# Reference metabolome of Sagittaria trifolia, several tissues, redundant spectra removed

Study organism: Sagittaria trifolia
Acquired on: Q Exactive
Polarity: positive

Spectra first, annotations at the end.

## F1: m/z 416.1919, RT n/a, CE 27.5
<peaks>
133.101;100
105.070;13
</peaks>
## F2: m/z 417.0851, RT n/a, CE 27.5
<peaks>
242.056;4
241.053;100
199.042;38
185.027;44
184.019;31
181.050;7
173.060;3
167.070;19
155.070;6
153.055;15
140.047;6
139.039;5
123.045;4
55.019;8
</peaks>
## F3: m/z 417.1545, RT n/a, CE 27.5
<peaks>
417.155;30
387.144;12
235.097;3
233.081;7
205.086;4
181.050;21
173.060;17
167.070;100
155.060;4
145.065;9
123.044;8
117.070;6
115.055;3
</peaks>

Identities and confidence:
F1 (416.1919): C19H30NO9+; most likely C19H26O9 as [M+NH4]+. No structure assigned. Confidence 0.98.
Ranked candidates for C19H26O9 [M+NH4]+: 0.16 CC(C)c1ccc(COC2OC(COC(=O)CC(=O)O)C(O)C(O)C2O)cc1 (in silico); 0.84 not listed
Annotated peaks: 133.101 C10H13+; 105.070 C8H9+
F2 (417.0851): Ion C17H21O10S+; neutral C17H20O10S, RDBE 8; structure open.
Annotated peaks: 241.053 C11H13O4S+; 199.042 C9H11O3S+; 185.027 C8H9O3S+; 184.019 C8H8O3S+•; 181.050 C9H9O4+; 167.070 C9H11O3+; 155.070 C8H11O3+; 153.055 C8H9O3+; 139.039 C7H7O3+; 55.019 C3H3O+
F3 (417.1545): The ion is C22H25O8+. Class: Furanoid lignans.
Ranked candidates for C22H26O9 [M+H-H2O]+: 0.34 Ciwujiatone, COc1cc(C(=O)C2COC(c3cc(OC)c(O)c(OC)c3)C2CO)cc(OC)c1O; 0.66 not listed
Annotated peaks: 417.155 C22H25O8+ precursor; 387.144 C21H23O7+; 233.081 C13H13O4+; 205.086 C12H13O3+; 181.050 C9H9O4+; 173.060 C11H9O2+; 167.070 C9H11O3+; 145.065 C10H9O+; 123.044 C7H7O2+; 117.070 C9H9+
